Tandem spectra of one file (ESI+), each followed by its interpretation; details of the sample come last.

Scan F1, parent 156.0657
**+++ > 25 %** 138.055 [C7H8NO2+ (H2O lost)]
**++ 5–25 %** 95.086; 96.044 [C5H6NO+ (C2H4O2 lost)]; 97.065 [C6H9O+ (CHNO2 lost)]; 99.044 [C5H7O2+ (C2H3NO lost)]; 110.060 [C6H8NO+ (CH2O2 lost)]; 125.060; 156.066 [precursor]
**+ ≤ 5 %** 86.096; 93.070; 100.076; 109.065; 110.097; 111.081; 128.108; 138.091; 139.059
Result: Ion C7H10NO3+, likely [M+H]+ of C7H9NO3; structure open. Confidence 0.97. RT = 1.8 min.
Possible structures for C7H9NO3 [M+H]+ (probability): 3-(5-oxo-1,2-dihydropyrrol-4-yl)propanoic acid, O=C(O)CCC1=CCNC1=O (0.21) | 3-(5-methyl-1,3-oxazol-4-yl)propanoic acid, Cc1ocnc1CCC(=O)O (0.05) | other (0.74)

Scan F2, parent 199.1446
**+++ > 25 %** 115.087 [C5H11N2O+ (C5H8O lost)]
**++ 5–25 %** 57.070 [C4H9+]; 85.065 [C5H9O+]; 98.060 [C5H8NO+]; 128.951; 129.103 [C6H13N2O+ (C4H6O lost)]; 130.967; 148.978; 181.134 [C10H17N2O+ (H2O lost)]; 182.118 [C10H16NO2+ (NH3 lost)]; 199.145 [precursor]
**+ ≤ 5 %** 84.081; 86.096; 123.081; 135.081; 139.077; 176.960; 181.086
Result: The ion is C10H19N2O2+. Confidence 0.98. RT = 1.8 min

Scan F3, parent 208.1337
**+++ > 25 %** 70.066 [C4H8N+]
**++ 5–25 %** 190.123 [C12H16NO+ (H2O lost)]; 191.082; 208.134 [precursor]
**+ ≤ 5 %** 94.029; 150.092 [C9H12NO+ (C3H6O lost)]; 163.087; 163.123; 165.103; 191.119
Result: The ion is C12H18NO2+. Confidence 0.99. RT = 1.8 min

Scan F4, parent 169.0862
**+++ > 25 %** 93.070 [C7H9+ (C2H4O3 lost)]; 97.065 [C6H9O+ (C3H4O2 lost)]; 107.086 [C8H11+ (CH2O3 lost)]; 111.081 [C7H11O+ (C2H2O2 lost)]; 125.096 [C8H13O+ (CO2 lost)]
**++ 5–25 %** 55.055 [C4H7+]; 69.070 [C5H9+]; 70.065; 83.086 [C6H11+ (C3H2O3 lost)]; 84.081; 100.112; 109.065 [C7H9O+ (C2H4O2 lost)]; 110.068; 111.044 [C6H7O2+ (C3H6O lost)]; 124.084; 126.092; 153.091; 154.086
Result: The ion is C9H13O3+. Possibly formed in the source. Confidence 0.99. RT = 1.8 min

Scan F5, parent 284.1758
**+++ > 25 %** 89.060; 109.076 [C6H9N2+]; 188.107 [C12H14NO+ (C5H8N2 lost)]; 257.165 [C16H21N2O+ (HCN lost)]
**++ 5–25 %** 70.066 [C4H8N+]; 133.086; 175.099; 189.115 [C12H15NO+•]; 258.169
**+ ≤ 5 %** 82.065; 86.096; 90.063; 105.034; 110.080; 163.075; 190.121; 215.118; 284.178 [precursor]
Result: The ion is C17H22N3O+. Confidence 0.96. RT = 1.9 min

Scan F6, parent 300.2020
**+++ > 25 %** 89.060 [C4H9O2+ (piece *CCOCCO)]; 133.086 [C6H13O3+ (piece *CCOCCOCCO)]
**++ 5–25 %** 90.063; 115.087; 134.090; 177.113
**+ ≤ 5 %** 70.065; 195.123; 283.176 [C12H27O7+ (NH3 lost)]; 284.180
Result: [M+NH4]+ of C12H26O7: Hexaethylene glycol, OCCOCCOCCOCCOCCOCCO. Confidence 0.91. RT = 1.9 min.
Possible structures for C12H26O7 [M+NH4]+ (probability): Hexaethylene glycol, OCCOCCOCCOCCOCCOCCO (0.91) | other (0.09)

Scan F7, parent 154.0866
**+++ > 25 %** 58.066 [C3H8N+ (C5H4O2 lost)]; 84.081 [C5H10N+ (C3H2O2 lost)]; 93.070 [C7H9+ (CH3NO2 lost)]; 96.044 [C5H6NO+ (C3H6O lost)]; 108.081 [C7H10N+ (CH2O2 lost)]; 111.081 [C7H11O+ (HNCO lost)]; 136.076 [C8H10NO+ (H2O lost)]; 154.086 [precursor]
**++ 5–25 %** 59.073; 81.070 [C6H9+ (C2H3NO2 lost)]; 94.065 [C6H8N+ (C2H4O2 lost)]; 95.049 [C6H7O+ (C2H5NO lost)]; 95.086 [C7H11+ (CHNO2 lost)]; 96.081 [C6H10N+ (C2H2O2 lost)]; 97.076; 112.076 [C6H10NO+ (C2H2O lost)]; 119.049 [C8H7O+ (H2O + NH3 lost)]; 128.107
Result: The ion is C8H12NO2+. Confidence 1.00. RT = 1.9 min

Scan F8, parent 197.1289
**+++ > 25 %** 70.066 [C4H8N+]; 84.045 [C4H6NO+]; 86.097 [C5H12N+]; 98.060 [C5H8NO+ (C5H9NO lost)]; 115.087 [C5H11N2O+ (C5H6O lost)]; 123.081; 152.107 [C9H14NO+ (CH3NO lost)]; 180.102 [C10H14NO2+ (NH3 lost)]; 197.129 [precursor]
**++ 5–25 %** 84.081 [C5H10N+]; 124.076 [C7H10NO+ (C3H7NO lost)]; 129.066 [C5H9N2O2+ (C5H8 lost)]; 137.097 [C9H13O+ (CH4N2O lost)]; 138.055 [C7H8NO2+ (C3H9N lost)]; 138.092 [C8H12NO+ (C2H5NO lost)]; 139.076 [C8H11O2+ (C2H6N2 lost)]; 152.071 [C8H10NO2+ (C2H7N lost)]; 169.134 [C9H17N2O+ (CO lost)]
Result: The ion is C10H17N2O2+. Confidence 0.98. RT = 1.9 min

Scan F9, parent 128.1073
**+++ > 25 %** 58.066 [C3H8N+ (C4H6O lost)]
**++ 5–25 %** 68.983; 69.070 [C5H9+ (C2H5NO lost)]; 72.045 [C3H6NO+ (C4H8 lost)]; 81.070 [C6H9+ (CH5NO lost)]; 82.014; 86.993; 100.025; 105.004; 110.009; 128.107 [precursor]
**+ ≤ 5 %** 55.055; 58.029; 83.049; 86.061; 86.956; 109.065; 118.035
Result: The ion is C7H14NO+. Confidence 0.96. RT = 1.9 min

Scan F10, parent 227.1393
**+++ > 25 %** 86.097 [C5H12N+]; 227.140 [precursor]
**++ 5–25 %** 70.066 [C4H8N+]; 86.060 [C4H8NO+]; 109.065 [C7H9O+]; 114.055 [C5H8NO2+]; 121.102 [C9H13+]; 123.081; 169.087 [C9H13O3+ (C2H6N2 lost)]; 181.134 [C10H17N2O+ (CH2O2 lost)]; 182.118 [C10H16NO2+ (CH3NO lost)]; 199.145 [C10H19N2O2+ (CO lost)]
**+ ≤ 5 %** 68.050 [C4H6N+]; 109.076 [C6H9N2+]; 114.092 [C6H12NO+]; 149.096 [C10H13O+ (CH6N2O2 lost)]; 166.087 [C9H12NO2+ (C2H7NO lost)]; 199.110
Result: Ion C11H19N2O3+, likely [M+H]+ of C11H18N2O3; structure open. Likely class: Carboxylic acids and derivatives. Confidence 0.97. RT = 1.9 min.
Possible structures for C11H18N2O3 [M+H]+ (probability): CC(C)CC1NC(=O)C2C(O)CCN2C1=O (0.26) | cyclo(L-Leu-L-4-Hyp), CC(C)CC1NC(=O)C2CC(O)CN2C1=O (0.15) | CCC(C)C1NC(=O)C2CC(O)CN2C1=O (0.06) | CCC(C)C1NC(=O)C2C(O)CCN2C1=O (0.05) | CC(C)CC1N=C(O)C2CCC(O)N2C1=O (0.05) | other (0.43)

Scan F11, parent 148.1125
**+++ > 25 %** 148.112 [precursor]
**++ 5–25 %** 105.034; 120.081 [C8H10N+ (C2H4 lost)]; 131.086 [C10H11+ (NH3 lost)]
**+ ≤ 5 %** 51.950; 84.891; 91.054 [C7H7+ (C3H7N lost)]; 93.070 [C7H9+ (C3H5N lost)]; 103.054 [C8H7+ (C2H7N lost)]; 119.073 [C8H9N+•]; 120.074; 133.088; 146.061; 146.097
Result: The ion is C10H14N+. Confidence 1.00. RT = 2.0 min

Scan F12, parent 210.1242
**+++ > 25 %** 149.060 [C9H9O2+ (CH7N3 lost)]; 165.102 [C9H13N2O+ (CH3NO lost)]; 193.098 [C10H13N2O2+ (NH3 lost)]; 210.124 [precursor]
**++ 5–25 %** 70.066 [C4H8N+]; 97.065 [C6H9O+]; 98.060 [C5H8NO+]; 105.034 [C7H5O+]; 126.092 [C7H12NO+ (C3H4N2O lost)]; 150.092 [C9H12NO+ (CH4N2O lost)]; 151.087 [C8H11N2O+ (C2H5NO lost)]; 153.103 [C8H13N2O+ (C2H3NO lost)]; 163.123; 164.107; 177.102; 191.119; 192.101; 193.134
Result: The ion is C10H16N3O2+. Confidence 0.90. RT = 2.0 min

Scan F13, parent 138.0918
**+++ > 25 %** 96.045 [C5H6NO+ (C3H6 lost)]; 138.092 [precursor]
**++ 5–25 %** 120.045
**+ ≤ 5 %** 68.050; 82.065; 93.070; 97.048; 97.065; 110.060; 110.097
Result: The ion is C8H12NO+. Confidence 1.00. RT = 2.0 min

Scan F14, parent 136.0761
**+++ > 25 %** 69.034 [C4H5O+ (C4H5N lost)]; 96.044 [C5H6NO+ (C3H4 lost)]; 120.045 [C7H6NO+ (CH4 lost)]; 136.076 [precursor]
**++ 5–25 %** 91.055 [C7H7+ (CH3NO lost)]; 95.086; 109.065 [C7H9O+ (HCN lost)]; 109.076; 119.050 [C8H7O+ (NH3 lost)]
**+ ≤ 5 %** 51.898; 67.054 [C5H7+ (C3H3NO lost)]; 75.947; 81.045; 95.049 [C6H7O+ (C2H3N lost)]; 95.061; 108.044 [C6H6NO+ (C2H4 lost)]; 113.943; 118.065 [C8H8N+ (H2O lost)]
Result: The ion is C8H10NO+. Confidence 0.99. RT = 2.0 min

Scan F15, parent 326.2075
**+++ > 25 %** 70.065 [C4H8N+]; 116.071 [C5H10NO2+]; 183.150 [C10H19N2O+]
**++ 5–25 %** 72.081 [C4H10N+]; 86.060 [C4H8NO+]; 86.097 [C5H12N+]; 129.102 [C6H13N2O+]; 169.134 [C9H17N2O+]; 184.152; 211.144 [C11H19N2O2+]; 229.154 [C11H21N2O3+ (C5H7NO lost)]
**+ ≤ 5 %** 71.069; 115.087 [C5H11N2O+]; 131.082; 197.130
Result: Ion C16H28N3O4+, likely [M+H]+ of C16H27N3O4; structure open. Likely class: Carboxylic acids and derivatives. Confidence 0.97. RT = 2.0 min.
Possible structures for C16H27N3O4 [M+H]+ (probability): Pro-Leu-Pro, CC(C)CC(NC(=O)C1CCCN1)C(=O)N1CCCC1C(=O)O (0.21) | Pro-Ile-Pro, CCC(C)C(NC(=O)C1CCCN1)C(=O)N1CCCC1C(=O)O (0.18) | other (0.61)

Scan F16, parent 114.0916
**+++ > 25 %** 57.034 [C3H5O+ (C3H7N lost)]; 57.070 [C4H9+ (C2H3NO lost)]; 60.045 [C2H6NO+ (C4H6 lost)]; 70.066 [C4H8N+ (C2H4O lost)]; 97.065 [C6H9O+ (NH3 lost)]
**++ 5–25 %** 55.055 [C4H7+ (C2H5NO lost)]; 56.058; 59.050 [C3H7O+ (C3H5N lost)]; 69.070 [C5H9+ (CH3NO lost)]; 71.050 [C4H7O+ (C2H5N lost)]; 71.086 [C5H11+ (HNCO lost)]; 72.081 [C4H10N+ (C2H2O lost)]; 73.065 [C4H9O+ (C2H3N lost)]; 75.044; 79.054 [C6H7+ (H2O + NH3 lost)]; 88.076 [C4H10NO+ (C2H2 lost)]; 98.068
**+ ≤ 5 %** 98.061 [C5H8NO+ (CH4 lost)]
Result: The ion is C6H12NO+. Confidence 0.99. RT = 2.1 min

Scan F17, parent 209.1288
**+++ > 25 %** 70.065 [C4H8N+]; 112.076 [C6H10NO+ (C5H7NO lost)]; 191.118 [C11H15N2O+ (H2O lost)]; 209.129 [precursor]
**++ 5–25 %** 72.081 [C4H10N+]; 100.076 [C5H10NO+]; 110.060 [C6H8NO+ (C5H9NO lost)]; 136.076 [C8H10NO+ (C3H7NO lost)]; 138.056 [C7H8NO2+ (C4H9N lost)]; 140.071 [C7H10NO2+ (C4H7N lost)]; 149.071 [C8H9N2O+ (C3H8O lost)]; 149.107 [C9H13N2+ (C2H4O2 lost)]; 150.091 [C9H12NO+ (C2H5NO lost)]; 163.087 [C9H11N2O+ (C2H6O lost)]; 164.107 [C10H14NO+ (CH3NO lost)]; 177.102 [C10H13N2O+ (CH4O lost)]; 178.087 [C10H12NO2+ (CH5N lost)]; 181.134 [C10H17N2O+ (CO lost)]
Result: The ion is C11H17N2O2+. Confidence 0.97. RT = 2.1 min

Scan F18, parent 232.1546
**+++ > 25 %** 97.065 [C6H9O+]; 109.076; 111.044 [C6H7O2+]; 111.081 [C7H11O+]; 123.092; 139.076 [C8H11O2+ (C3H11NO2 lost)]; 153.091 [C9H13O2+ (C2H9NO2 lost)]; 171.102 [C9H15O3+ (C2H7NO lost)]; 181.085; 199.097; 203.118; 207.187
**++ 5–25 %** 70.065; 115.076 [C6H11O2+]; 125.096 [C8H13O+]; 138.128; 157.086 [C8H13O3+ (C3H9NO lost)]; 190.098
Result: The ion is C11H22NO4+. Confidence 1.00. RT = 2.1 min

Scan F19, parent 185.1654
**+++ > 25 %** 70.065 [C4H8N+]; 109.065; 168.139 [C10H18NO+ (NH3 lost)]; 185.165 [precursor]
**++ 5–25 %** 84.045 [C4H6NO+]; 84.960; 86.097 [C5H12N+ (C5H9NO lost)]; 97.065 [C6H9O+ (C4H12N2 lost)]; 102.092 [C5H12NO+ (C5H9N lost)]; 111.044; 123.081; 125.060; 138.092; 139.076; 140.107 [C8H14NO+ (C2H7N lost)]; 166.087; 168.102; 169.086
Result: The ion is C10H21N2O+. Confidence 0.97. RT = 2.1 min

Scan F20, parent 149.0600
**+++ > 25 %** 105.034 [C7H5O+ (C2H4O lost)]; 149.060 [precursor]
**++ 5–25 %** 108.081; 132.081
**+ ≤ 5 %** 51.024; 59.050; 73.065; 81.045; 87.044; 93.070 [C7H9+ (C2O2 lost)]; 95.060; 105.963; 120.081; 122.060; 131.086
Result: Ion C9H9O2+, likely [M+H]+ of C9H8O2; structure open. Confidence 0.91. RT = 2.1 min.
Possible structures for C9H8O2 [M+H]+ (probability): Cinnamic acid, O=C(O)C=Cc1ccccc1 (0.44) | Vinyl benzoate, C=COC(=O)c1ccccc1 (0.08) | other (0.48)

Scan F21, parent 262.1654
**+++ > 25 %** 101.060 [C5H9O2+]; 109.065 [C7H9O+]; 169.086 [C9H13O3+ (C3H11NO2 lost)]
**++ 5–25 %** 97.065 [C6H9O+]; 120.081; 121.102 [C9H13+]; 123.081; 227.128 [C12H19O4+ (H2O + NH3 lost)]
**+ ≤ 5 %** 59.050; 70.065; 81.070 [C6H9+]; 111.045 [C6H7O2+]; 116.071; 163.112; 167.107; 170.089; 191.107 [C12H15O2+ (H9NO3 lost)]; 245.129
Result: Ion C12H24NO5+, likely [M+NH4]+ of C12H20O5; structure open. Confidence 0.97. RT = 2.1 min

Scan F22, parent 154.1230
**+++ > 25 %** 112.076 [C6H10NO+ (C3H6 lost)]; 154.123 [precursor]
**++ 5–25 %** 70.066 [C4H8N+ (C5H8O lost)]; 93.070 [C7H9+ (C2H7NO lost)]; 95.086 [C7H11+ (C2H5NO lost)]; 97.065 [C6H9O+ (C3H7N lost)]; 109.065 [C7H9O+ (C2H7N lost)]; 111.081 [C7H11O+ (C2H5N lost)]; 122.060; 136.076
**+ ≤ 5 %** 67.055 [C5H7+ (C4H9NO lost)]; 84.081 [C5H10N+ (C4H6O lost)]; 94.065 [C6H8N+ (C3H8O lost)]; 95.049 [C6H7O+ (C3H9N lost)]; 109.101 [C8H13+ (CH3NO lost)]; 113.097; 126.091 [C7H12NO+ (C2H4 lost)]; 137.096 [C9H13O+ (NH3 lost)]
Result: The ion is C9H16NO+. Confidence 0.99. RT = 2.2 min

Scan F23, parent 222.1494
**+++ > 25 %** 70.066 [C4H8N+]
**++ 5–25 %** 84.081 [C5H10N+]; 204.138 [C13H18NO+ (H2O lost)]; 205.098
**+ ≤ 5 %** 71.069; 129.103; 177.103; 179.118; 205.134; 222.149 [precursor]
Result: The ion is C13H20NO2+. Confidence 0.99. RT = 2.2 min

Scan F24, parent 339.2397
**+++ > 25 %** 70.065 [C4H8N+]; 129.103 [C6H13N2O+]; 183.150 [C10H19N2O+]
**++ 5–25 %** 72.081 [C4H10N+]; 86.097 [C5H12N+]; 184.154; 211.146; 242.186 [C12H24N3O2+ (C5H7NO lost)]; 252.170 [C13H22N3O2+ (C4H9NO lost)]
**+ ≤ 5 %** 71.069; 115.087; 130.106; 143.118
Result: Ion C17H31N4O3+, likely [M+H]+ of C17H30N4O3; structure open. Confidence 0.96. RT = 2.2 min

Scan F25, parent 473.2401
**+++ > 25 %** 70.066 [C4H8N+]; 98.060 [C5H8NO+]; 116.071 [C5H10NO2+]; 126.055 [C6H8NO2+]; 136.076 [C8H10NO+]; 233.129 [C13H17N2O2+]; 261.124 [C14H17N2O3+]
**++ 5–25 %** 72.081 [C4H10N+]; 86.060 [C4H8NO+]; 86.097 [C5H12N+]; 127.087 [C6H11N2O+]; 155.082 [C7H11N2O2+]; 167.118 [C9H15N2O+]; 195.114 [C10H15N2O2+]; 279.135 [C14H19N2O4+]; 358.177 [C19H24N3O4+]; 376.186; 473.241 [precursor]
Result: Ion C24H33N4O6+, likely [M+H]+ of C24H32N4O6; structure open. Confidence 0.95. RT = 2.2 min.
Possible structures for C24H32N4O6 [M+H]+ (probability): O=C(O)C1CCCN1C(=O)C(Cc1ccc(O)cc1)NC(=O)C1CCCN1C(=O)C1CCCN1 (in silico) (0.23) | other (0.77)

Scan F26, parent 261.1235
**+++ > 25 %** 86.060 [C4H8NO+]; 120.081 [C8H10N+]; 169.086 [C9H13O3+ (C5H4N2 lost)]; 261.123 [precursor]
**++ 5–25 %** 68.050 [C4H6N+]; 70.065 [C4H8N+]; 97.065 [C6H9O+]; 101.060 [C5H9O2+]; 109.065 [C7H9O+]; 109.101 [C8H13+]; 115.075 [C6H11O2+]; 121.084; 123.081; 167.071 [C9H11O3+ (C5H6N2 lost)]; 187.124 [C12H15N2+ (C2H2O3 lost)]; 215.118 [C13H15N2O+ (CH2O2 lost)]; 227.129; 233.129 [C13H17N2O2+ (CO lost)]
Result: The ion is C14H17N2O3+. Confidence 1.00. RT = 2.2 min

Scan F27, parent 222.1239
**+++ > 25 %** 72.081 [C4H10N+]; 129.102 [C6H13N2O+ (C5H3NO lost)]
**++ 5–25 %** 70.065 [C4H8N+]; 84.081 [C5H10N+]; 94.029 [C5H4NO+]; 123.055 [C6H7N2O+ (C5H9NO lost)]; 130.106; 151.050 [C7H7N2O2+ (C4H9N lost)]; 155.082 [C7H11N2O2+ (C4H5N lost)]; 163.087 [C9H11N2O+ (C2H5NO lost)]; 165.102 [C9H13N2O+ (C2H3NO lost)]; 191.082 [C10H11N2O2+ (CH5N lost)]; 204.139; 205.098 [C11H13N2O2+ (NH3 lost)]; 222.124 [precursor]
**+ ≤ 5 %** 80.050 [C5H6N+]; 176.107; 177.102 [C10H13N2O+ (CH3NO lost)]
Result: Ion C11H16N3O2+, likely [M+H]+ of C11H15N3O2; structure open. Likely class: Carboxylic acids and derivatives. Confidence 0.79. RT = 2.2 min

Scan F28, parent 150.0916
**+++ > 25 %** 91.054 [C7H7+ (C2H5NO lost)]; 150.092 [precursor]
**++ 5–25 %** 82.014; 100.024; 110.009; 128.020
**+ ≤ 5 %** 58.029; 68.982; 86.993; 92.058; 93.070 [C7H9+ (C2H3NO lost)]; 95.061; 105.034 [C7H5O+ (C2H7N lost)]; 108.081; 109.077; 122.097; 123.092; 132.081 [C9H10N+ (H2O lost)]
Result: The ion is C9H12NO+. Confidence 0.97. RT = 2.2 min

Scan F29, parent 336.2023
**+++ > 25 %** 70.065; 97.065 [C6H9O+]; 101.060 [C5H9O2+]; 109.065 [C7H9O+]; 111.044 [C6H7O2+]; 115.076 [C6H11O2+]; 123.081; 125.060 [C7H9O2+]; 169.086 [C9H13O3+]
**++ 5–25 %** 59.050 [C3H7O+]; 72.081; 73.065 [C4H9O+]; 81.070 [C6H9+]; 95.086 [C7H11+]; 120.081; 127.076 [C7H11O2+]; 127.087; 139.076 [C8H11O2+]
Result: The ion is C15H30NO7+. Confidence 0.91. RT = 2.3 min

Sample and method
Sample origin: Homo sapiens
Instrument: Q Exactive
This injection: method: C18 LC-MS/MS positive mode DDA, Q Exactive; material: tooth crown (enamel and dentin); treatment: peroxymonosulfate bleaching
Data set: phase 3 300 human teeth samples
MassIVE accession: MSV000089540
